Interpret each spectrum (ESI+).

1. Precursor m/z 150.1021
strong (>30%): 150.102 [precursor]
medium (5-30%): 134.071 [C7H8N3+ (loss of CH4)] 133.076 [C8H9N2+ (loss of NH3)] 123.092 110.084 110.060 109.076 [C6H9N2+ (loss of C2H3N)] 105.034 68.050 [C4H6N+ (loss of C4H6N2)]
weak (<5%): 110.072
The ion is C8H12N3+. (p = 1.00). Observed at 446 s.

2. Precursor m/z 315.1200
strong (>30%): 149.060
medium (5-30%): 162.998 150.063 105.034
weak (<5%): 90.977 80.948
Unassigned. Observed at 450 s.

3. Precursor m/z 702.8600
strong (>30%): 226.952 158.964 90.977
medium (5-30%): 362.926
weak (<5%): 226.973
No annotation. Observed at 455 s.

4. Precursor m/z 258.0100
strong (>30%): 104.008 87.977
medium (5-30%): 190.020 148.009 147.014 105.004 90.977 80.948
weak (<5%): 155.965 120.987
Not annotated. Observed at 455 s.

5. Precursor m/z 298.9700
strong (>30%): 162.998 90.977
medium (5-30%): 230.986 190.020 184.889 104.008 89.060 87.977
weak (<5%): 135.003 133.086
No confident match or formula. Observed at 458 s.

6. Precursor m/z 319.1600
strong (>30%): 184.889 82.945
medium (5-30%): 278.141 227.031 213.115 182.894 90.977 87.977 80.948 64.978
No annotation. Observed at 460 s.

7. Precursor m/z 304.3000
strong (>30%): 304.299 [precursor] 91.054 [C7H7+]
medium (5-30%): 212.237 [C14H30N+ (loss of C7H8)] 101.071 58.066 [C3H8N+]
weak (<5%): 213.240 170.030 92.058 90.977 59.061
[M]+ of C21H38N: Benzododecinium, CCCCCCCCCCCC[N+](C)(C)Cc1ccccc1, or an isomer much like it. Class: Benzene and substituted derivatives. (p = 0.96). Observed at 460 s.
Possible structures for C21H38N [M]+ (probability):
Benzododecinium, CCCCCCCCCCCC[N+](C)(C)Cc1ccccc1, p=0.96
not listed, p=0.04

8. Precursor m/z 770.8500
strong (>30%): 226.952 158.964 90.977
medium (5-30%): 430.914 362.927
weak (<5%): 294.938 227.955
Unknown. Observed at 461 s.

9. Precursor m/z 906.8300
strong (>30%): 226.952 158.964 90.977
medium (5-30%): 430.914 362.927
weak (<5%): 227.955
No confident match or formula. Observed at 462 s.

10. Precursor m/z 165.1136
strong (>30%): 165.114 [precursor] 148.087 [C8H10N3+ (loss of NH3)] 125.082 [C5H9N4+ (loss of C3H4)] 124.087 [C6H10N3+ (loss of C2H3N)] 83.061 [C4H7N2+ (loss of C4H6N2)]
medium (5-30%): 149.082 [C7H9N4+ (loss of CH4)] 147.092 125.071 107.060 [C6H7N2+ (loss of C2H6N2)] 59.061 [C2H7N2+]
The ion is C8H13N4+. (p = 1.00). Observed at 462 s.

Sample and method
Organism or sample type: Homo sapiens
Mass spectrometer: Q Exactive
Study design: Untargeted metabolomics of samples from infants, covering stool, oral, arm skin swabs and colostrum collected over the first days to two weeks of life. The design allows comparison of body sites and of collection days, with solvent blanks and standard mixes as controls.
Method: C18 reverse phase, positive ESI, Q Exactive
Extract: ethanol-water (9:1)
Material: arm skin swab
Time: day 7
MassIVE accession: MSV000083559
